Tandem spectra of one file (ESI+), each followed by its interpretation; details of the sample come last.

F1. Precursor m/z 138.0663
HIGH: 52.9771 55.9563 56.0133 [C2H2NO+ loss of C4H6N2] 82.0733 97.0401 [C4H5N2O+ loss of C2H3N].
Interpretation: The ion is C6H8N3O+. (p = 0.98). Observed at 21.7 min. Energy setting: 35.

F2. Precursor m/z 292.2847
HIGH: 59.0495 [C3H7O+]. MID: 57.0702 [C4H9+] 71.0859 [C5H11+] 85.1016 [C6H13+] 117.0914 [C6H13O2+]. LOW: 114.8933 123.1125 135.1021 [C6H15O3+] 171.8876 188.8431.
Interpretation: Ion C16H38NO3+, likely [M+NH4]+ of C16H34O3; structure open. (p = 0.95). Observed at 21.7 min. Energy setting: 35.

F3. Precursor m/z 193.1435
HIGH: 59.0495 [C3H7O+]. LOW: 54.9724 57.0338 [C3H5O+] 78.9501 114.9321 124.9856.
Interpretation: The ion is C9H21O4+. (p = 0.93). Observed at 21.7 min. Energy setting: 35.
Chance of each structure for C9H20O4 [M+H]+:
2-[2-(2-hydroxypropoxy)propoxy]propan-1-ol, CC(O)COC(C)COC(C)CO: 0.26
CC(CO)OCCCOCCCO (in silico): 0.04
something else: 0.70

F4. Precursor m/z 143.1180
HIGH: 143.1184 [precursor]. MID: 59.0607 [C2H7N2+ loss of C5H8O] 71.0608 [C3H7N2+ loss of C4H8O] 73.1049 84.0811 [C5H10N+ loss of C2H5NO] 93.0856 125.1075 [C7H13N2+ loss of H2O].
Interpretation: The ion is C7H15N2O+. (p = 1.00). Observed at 21.4 min. Energy setting: 35.

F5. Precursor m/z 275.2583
HIGH: 59.0495 [C3H7O+] 71.0859 [C5H11+]. MID: 57.0703 [C4H9+] 85.1016 [C6H13+]. LOW: 69.0702 83.0856 86.0430 106.9038 117.0913 [C6H13O2+] 158.9859.
Interpretation: Ion C16H35O3+, likely [M+H]+ of C16H34O3; structure open. (p = 0.99). Observed at 21.4 min. Energy setting: 35.
Chance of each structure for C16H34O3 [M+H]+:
1-(1-decoxypropan-2-yloxy)propan-2-ol, CCCCCCCCCCOCC(C)OCC(C)O: 0.11
CC(C)CCCC(C)CCOCC(C)OCC(C)O (in silico): 0.08
something else: 0.81

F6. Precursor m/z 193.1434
HIGH: 59.0495 [C3H7O+]. LOW: 85.9651 134.0683 187.1041.
Interpretation: The ion is C9H21O4+. (p = 0.97). Observed at 21.5 min. Energy setting: 35.

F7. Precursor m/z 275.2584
HIGH: 59.0495 [C3H7O+] 71.0859 [C5H11+] 85.1016 [C6H13+]. MID: 57.0702 [C4H9+]. LOW: 65.9784 69.0700 [C5H9+] 74.9406 117.0914 [C6H13O2+] 125.0133 257.7484.
Interpretation: Ion C16H35O3+, likely [M+H]+ of C16H34O3; structure open. (p = 0.99). Observed at 21.3 min. Energy setting: 35.
Chance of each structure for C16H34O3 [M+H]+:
1-(1-decoxypropan-2-yloxy)propan-2-ol, CCCCCCCCCCOCC(C)OCC(C)O: 0.11
CC(C)CCCC(C)CCOCC(C)OCC(C)O (in silico): 0.08
something else: 0.81

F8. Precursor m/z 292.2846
HIGH: 59.0495 [C3H7O+]. MID: 57.0702 [C4H9+] 71.0859 [C5H11+] 85.1016 [C6H13+] 117.0914 [C6H13O2+]. LOW: 69.0700 88.9560 99.1172 114.8934 135.1020 [C6H15O3+].
Interpretation: Ion C16H38NO3+, likely [M+NH4]+ of C16H34O3; structure open. (p = 0.95). Observed at 21.5 min. Energy setting: 35.

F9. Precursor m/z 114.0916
HIGH: 114.0918 [precursor]. MID: 69.0702 [C5H9+ loss of CH3NO] 79.0546 [C6H7+ loss of H2O + NH3]. LOW: 55.0181 [C3H3O+ loss of C3H9N] 55.0545 [C4H7+ loss of C2H5NO] 67.0544 [C5H7+ loss of CH5NO] 68.0498 [C4H6N+ loss of C2H6O] 95.0495 96.0813 [C6H10N+ loss of H2O] 97.0650 [C6H9O+ loss of NH3].
Interpretation: The ion is C6H12NO+. (p = 1.00). Observed at 21.7 min. Energy setting: 35.

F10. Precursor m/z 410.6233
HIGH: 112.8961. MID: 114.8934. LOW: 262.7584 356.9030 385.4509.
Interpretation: No annotation. Observed at 21.8 min. Energy setting: 35.

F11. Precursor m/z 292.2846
HIGH: 57.0702 [C4H9+] 59.0495 [C3H7O+]. MID: 71.0859 [C5H11+] 85.1016 [C6H13+] 117.0914 [C6H13O2+]. LOW: 57.0337 69.0702 [C5H9+] 99.1171 [C7H15+] 114.8931 135.1021 [C6H15O3+].
Interpretation: Ion C16H38NO3+, likely [M+NH4]+ of C16H34O3; structure open. (p = 0.95). Observed at 21.4 min. Energy setting: 35.

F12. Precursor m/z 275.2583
HIGH: 59.0495 [C3H7O+] 71.0859 [C5H11+] 85.1016 [C6H13+]. MID: 57.0702 [C4H9+]. LOW: 69.0700 [C5H9+] 83.0858 102.1117 117.0912 [C6H13O2+] 135.1131 217.2614.
Interpretation: Ion C16H35O3+, likely [M+H]+ of C16H34O3; structure open. (p = 0.99). Observed at 21.6 min. Energy setting: 35.
Chance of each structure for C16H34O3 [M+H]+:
1-(1-decoxypropan-2-yloxy)propan-2-ol, CCCCCCCCCCOCC(C)OCC(C)O: 0.11
CC(C)CCCC(C)CCOCC(C)OCC(C)O (in silico): 0.08
something else: 0.81

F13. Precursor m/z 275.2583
HIGH: 59.0495 [C3H7O+] 71.0859 [C5H11+] 85.1016 [C6H13+]. MID: 57.0702 [C4H9+]. LOW: 60.0316 117.0914 [C6H13O2+] 264.2245.
Interpretation: Ion C16H35O3+, likely [M+H]+ of C16H34O3; structure open. (p = 0.99). Observed at 21.5 min. Energy setting: 35.
Chance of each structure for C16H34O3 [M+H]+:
1-(1-decoxypropan-2-yloxy)propan-2-ol, CCCCCCCCCCOCC(C)OCC(C)O: 0.11
CC(C)CCCC(C)CCOCC(C)OCC(C)O (in silico): 0.08
something else: 0.81

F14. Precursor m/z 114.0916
HIGH: 114.0918 [precursor]. MID: 69.0703 [C5H9+ loss of CH3NO] 79.0546 [C6H7+ loss of H2O + NH3]. LOW: 55.0182 [C3H3O+ loss of C3H9N] 55.0546 [C4H7+ loss of C2H5NO] 67.0545 [C5H7+ loss of CH5NO] 68.0498 [C4H6N+ loss of C2H6O] 72.0811 [C4H10N+ loss of C2H2O] 96.0813 [C6H10N+ loss of H2O] 97.0650 [C6H9O+ loss of NH3].
Interpretation: The ion is C6H12NO+. (p = 1.00). Observed at 21.4 min. Energy setting: 35.

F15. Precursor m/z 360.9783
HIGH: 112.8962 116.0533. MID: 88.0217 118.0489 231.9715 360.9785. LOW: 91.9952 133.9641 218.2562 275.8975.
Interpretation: No confident match or formula. Observed at 21.7 min. Energy setting: 35.

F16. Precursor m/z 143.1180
HIGH: 143.1184 [precursor]. MID: 55.0544 [C4H7+ loss of C3H8N2O] 61.0921 71.0607 [C3H7N2+ loss of C4H8O] 86.9659 96.0810 [C6H10N+ loss of CH5NO] 125.1076 [C7H13N2+ loss of H2O].
Interpretation: The ion is C7H15N2O+. (p = 1.00). Observed at 21.7 min. Energy setting: 35.

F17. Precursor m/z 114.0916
HIGH: 114.0918 [precursor]. MID: 69.0703 [C5H9+ loss of CH3NO] 79.0546 [C6H7+ loss of H2O + NH3]. LOW: 55.0181 [C3H3O+ loss of C3H9N] 55.0546 [C4H7+ loss of C2H5NO] 67.0547 [C5H7+ loss of CH5NO] 68.0497 [C4H6N+ loss of C2H6O] 72.0810 [C4H10N+ loss of C2H2O] 96.0813 [C6H10N+ loss of H2O] 97.0651 [C6H9O+ loss of NH3].
Interpretation: The ion is C6H12NO+. (p = 1.00). Observed at 21.8 min. Energy setting: 35.

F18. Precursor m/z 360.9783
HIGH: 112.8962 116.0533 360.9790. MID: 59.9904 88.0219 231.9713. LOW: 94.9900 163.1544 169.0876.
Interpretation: Not annotated. Observed at 21.4 min. Energy setting: 35.

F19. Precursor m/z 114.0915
HIGH: 114.0918 [precursor]. MID: 79.0547 [C6H7+ loss of H2O + NH3]. LOW: 55.0181 [C3H3O+ loss of C3H9N] 55.0545 [C4H7+ loss of C2H5NO] 67.0546 [C5H7+ loss of CH5NO] 68.0498 [C4H6N+ loss of C2H6O] 69.0703 [C5H9+ loss of CH3NO] 95.0495 96.0813 [C6H10N+ loss of H2O] 97.0651 [C6H9O+ loss of NH3].
Interpretation: The ion is C6H12NO+. (p = 1.00). Observed at 21.5 min. Energy setting: 35.

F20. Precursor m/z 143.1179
HIGH: 143.1184 [precursor]. MID: 59.0606 [C2H7N2+ loss of C5H8O] 71.0605 [C3H7N2+ loss of C4H8O] 72.9626 84.0811 [C5H10N+ loss of C2H5NO] 85.9559 96.0810 [C6H10N+ loss of CH5NO] 120.0793 125.1075 [C7H13N2+ loss of H2O].
Interpretation: The ion is C7H15N2O+. (p = 1.00). Observed at 21.8 min. Energy setting: 35.

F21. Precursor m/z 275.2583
HIGH: 59.0495 [C3H7O+] 71.0859 [C5H11+]. MID: 57.0702 [C4H9+] 85.1016 [C6H13+]. LOW: 69.0702 79.9470 117.0914 [C6H13O2+].
Interpretation: Ion C16H35O3+, likely [M+H]+ of C16H34O3; structure open. (p = 0.99). Observed at 21.8 min. Energy setting: 35.
Chance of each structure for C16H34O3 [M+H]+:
1-(1-decoxypropan-2-yloxy)propan-2-ol, CCCCCCCCCCOCC(C)OCC(C)O: 0.11
CC(C)CCCC(C)CCOCC(C)OCC(C)O (in silico): 0.08
something else: 0.81

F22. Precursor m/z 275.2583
HIGH: 59.0495 [C3H7O+] 71.0859 [C5H11+]. MID: 57.0702 [C4H9+] 85.1016 [C6H13+]. LOW: 57.0337 69.0702 [C5H9+] 114.8932 117.0915 139.1507 270.8289.
Interpretation: Ion C16H35O3+, likely [M+H]+ of C16H34O3; structure open. (p = 0.99). Observed at 21.8 min. Energy setting: 35.
Chance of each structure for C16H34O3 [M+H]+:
1-(1-decoxypropan-2-yloxy)propan-2-ol, CCCCCCCCCCOCC(C)OCC(C)O: 0.11
CC(C)CCCC(C)CCOCC(C)OCC(C)O (in silico): 0.08
something else: 0.81

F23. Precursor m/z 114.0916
HIGH: 114.0918 [precursor]. MID: 79.0546 [C6H7+ loss of H2O + NH3]. LOW: 55.0181 [C3H3O+ loss of C3H9N] 55.0545 [C4H7+ loss of C2H5NO] 67.0544 [C5H7+ loss of CH5NO] 68.0497 [C4H6N+ loss of C2H6O] 69.0703 [C5H9+ loss of CH3NO] 95.0493 96.0812 [C6H10N+ loss of H2O] 97.0649 [C6H9O+ loss of NH3].
Interpretation: The ion is C6H12NO+. (p = 1.00). Observed at 21.3 min. Energy setting: 35.

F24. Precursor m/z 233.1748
HIGH: 57.0338 [C3H5O+]. MID: 59.0495 [C3H7O+]. LOW: 66.0975 69.9026 72.9077 84.9060 148.9685 157.1223 [C9H17O2+ loss of C3H8O2] 157.8601 185.0851.
Interpretation: The ion is C12H25O4+. (p = 0.98). Observed at 21.6 min. Energy setting: 35.
Chance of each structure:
C=CCOCC(C)OCC(C)OCC(C)O as [M+H]+: 0.05
Tetrapropylene glycol, CC(O)COC(C)COC(C)COC(C)CO as [M+H-H2O]+: 0.05
something else: 0.90

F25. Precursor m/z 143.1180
HIGH: 143.1183 [precursor]. MID: 55.0651 60.0636 65.8842 66.9444 71.0606 [C3H7N2+ loss of C4H8O] 96.0813 [C6H10N+ loss of CH5NO] 125.1076 [C7H13N2+ loss of H2O]. LOW: 69.9956.
Interpretation: The ion is C7H15N2O+. (p = 0.99). Observed at 21.5 min. Energy setting: 35.

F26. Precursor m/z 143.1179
HIGH: 143.1184 [precursor]. MID: 50.9486 59.0606 [C2H7N2+ loss of C5H8O] 71.0608 [C3H7N2+ loss of C4H8O] 125.1076 [C7H13N2+ loss of H2O]. LOW: 53.0321 121.0026.
Interpretation: The ion is C7H15N2O+. (p = 0.95). Observed at 21.6 min. Energy setting: 35.

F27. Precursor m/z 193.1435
HIGH: 59.0495 [C3H7O+]. LOW: 57.0338 [C3H5O+] 83.9095 85.0300 105.9878 160.1706.
Interpretation: The ion is C9H21O4+. (p = 0.93). Observed at 21.6 min. Energy setting: 35.
Chance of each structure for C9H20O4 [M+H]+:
2-[2-(2-hydroxypropoxy)propoxy]propan-1-ol, CC(O)COC(C)COC(C)CO: 0.26
CC(CO)OCCCOCCCO (in silico): 0.03
something else: 0.71

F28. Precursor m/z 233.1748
HIGH: 57.0338 [C3H5O+]. MID: 59.0494 [C3H7O+]. LOW: 51.0283 171.8102.
Interpretation: The ion is C12H25O4+. (p = 0.97). Observed at 21.8 min. Energy setting: 35.
Chance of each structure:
Tetrapropylene glycol, CC(O)COC(C)COC(C)COC(C)CO as [M+H-H2O]+: 0.06
CC=COC(C)COCC(C)OCC(C)O as [M+H]+ (in silico): 0.04
something else: 0.90

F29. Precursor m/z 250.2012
HIGH: 57.0338 [C3H5O+]. MID: 59.0495 [C3H7O+] 99.0807 [C6H11O+]. LOW: 81.0701 [C6H9+] 99.0844 114.8933 115.0756 [C6H11O2+] 157.1228 [C9H17O2+ loss of C3H11NO2] 171.0696 233.1754 [C12H25O4+ loss of NH3].
Interpretation: Ion formula probably C12H28NO4+. (p = 0.67). Observed at 21.8 min. Energy setting: 35.
Chance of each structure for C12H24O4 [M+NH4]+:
C=CCOCC(C)OCC(C)OCC(C)O: 0.31
2-[2-(2-prop-2-enoxypropoxy)propoxy]propan-1-ol, C=CCOC(C)COC(C)COC(C)CO: 0.05
something else: 0.64

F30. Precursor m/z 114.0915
HIGH: 114.0918 [precursor]. MID: 69.0702 [C5H9+ loss of CH3NO] 79.0546 [C6H7+ loss of H2O + NH3]. LOW: 55.0180 [C3H3O+ loss of C3H9N] 55.0546 [C4H7+ loss of C2H5NO] 67.0544 [C5H7+ loss of CH5NO] 68.0496 [C4H6N+ loss of C2H6O] 72.0810 [C4H10N+ loss of C2H2O] 96.0813 [C6H10N+ loss of H2O] 97.0650 [C6H9O+ loss of NH3].
Interpretation: The ion is C6H12NO+. (p = 1.00). Observed at 21.6 min. Energy setting: 35.

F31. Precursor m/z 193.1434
HIGH: 59.0495 [C3H7O+]. LOW: 57.0336 [C3H5O+] 73.8933 111.9905.
Interpretation: The ion is C9H21O4+. (p = 0.98). Observed at 21.8 min. Energy setting: 35.
Chance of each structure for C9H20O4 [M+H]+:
2-[2-(2-hydroxypropoxy)propoxy]propan-1-ol, CC(O)COC(C)COC(C)CO: 0.30
CC(CO)OCCCOCCCO (in silico): 0.03
something else: 0.67

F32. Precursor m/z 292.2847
HIGH: 59.0495 [C3H7O+] 71.0859 [C5H11+]. MID: 57.0702 [C4H9+] 85.1016 [C6H13+] 117.0916 [C6H13O2+] 135.1019 [C6H15O3+]. LOW: 57.0338 69.0702 [C5H9+] 99.1172 112.8960.
Interpretation: Ion C16H38NO3+, likely [M+NH4]+ of C16H34O3; structure open. (p = 0.95). Observed at 21.6 min. Energy setting: 35.

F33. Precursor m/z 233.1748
HIGH: 57.0339 [C3H5O+]. MID: 59.0496 [C3H7O+]. LOW: 53.0351 62.8877 117.1175 125.0499 211.0884 211.9316.
Interpretation: The ion is C12H25O4+. (p = 0.91). Observed at 21.5 min. Energy setting: 35.

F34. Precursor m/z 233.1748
HIGH: 57.0338 [C3H5O+]. MID: 59.0495 [C3H7O+]. LOW: 86.1193 88.9775 115.0760 [C6H11O2+] 139.8415 204.1812.
Interpretation: The ion is C12H25O4+. (p = 0.98). Observed at 21.7 min. Energy setting: 35.
Chance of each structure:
C=CCOCC(C)OCC(C)OCC(C)O as [M+H]+: 0.05
Tetrapropylene glycol, CC(O)COC(C)COC(C)COC(C)CO as [M+H-H2O]+: 0.05
something else: 0.90

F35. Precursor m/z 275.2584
HIGH: 59.0495 [C3H7O+] 71.0859 [C5H11+] 85.1016 [C6H13+]. MID: 57.0702 [C4H9+]. LOW: 69.0702 [C5H9+] 83.0859 [C6H11+] 93.1225 97.1011 114.8933 117.0914 [C6H13O2+].
Interpretation: Ion C16H35O3+, likely [M+H]+ of C16H34O3; structure open. (p = 0.99). Observed at 21.7 min. Energy setting: 35.
Chance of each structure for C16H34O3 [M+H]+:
1-(1-decoxypropan-2-yloxy)propan-2-ol, CCCCCCCCCCOCC(C)OCC(C)O: 0.11
CC(C)CCCC(C)CCOCC(C)OCC(C)O (in silico): 0.08
something else: 0.81

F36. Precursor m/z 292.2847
HIGH: 59.0495 [C3H7O+]. MID: 57.0702 [C4H9+] 71.0859 [C5H11+] 85.1016 [C6H13+] 117.0913 [C6H13O2+]. LOW: 57.0337 69.0702 114.8931 135.1020 [C6H15O3+] 149.0238.
Interpretation: Ion C16H38NO3+, likely [M+NH4]+ of C16H34O3; structure open. (p = 0.95). Observed at 21.3 min. Energy setting: 35.

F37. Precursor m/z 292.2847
HIGH: 59.0495 [C3H7O+]. MID: 57.0702 [C4H9+] 71.0859 [C5H11+] 85.1016 [C6H13+]. LOW: 57.0338 [C3H5O+] 69.0702 114.8933 117.0914 [C6H13O2+] 135.1020 [C6H15O3+] 141.1638.
Interpretation: Ion C16H38NO3+, likely [M+NH4]+ of C16H34O3; structure open. (p = 0.95). Observed at 21.8 min. Energy setting: 35.

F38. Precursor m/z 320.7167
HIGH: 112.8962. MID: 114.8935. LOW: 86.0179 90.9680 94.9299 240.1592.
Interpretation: Unassigned. Observed at 21.8 min. Energy setting: 35.

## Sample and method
Organism or sample type: Vibrio cholerae
Mass spectrometer: Thermo Fusion Orbitrap
Study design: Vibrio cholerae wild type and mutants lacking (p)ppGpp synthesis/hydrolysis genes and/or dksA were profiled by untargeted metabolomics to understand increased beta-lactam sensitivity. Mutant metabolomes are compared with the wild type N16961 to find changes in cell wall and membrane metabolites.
Strain: N16961 background
Material: bacterial cells
Method: hilic pos
Title: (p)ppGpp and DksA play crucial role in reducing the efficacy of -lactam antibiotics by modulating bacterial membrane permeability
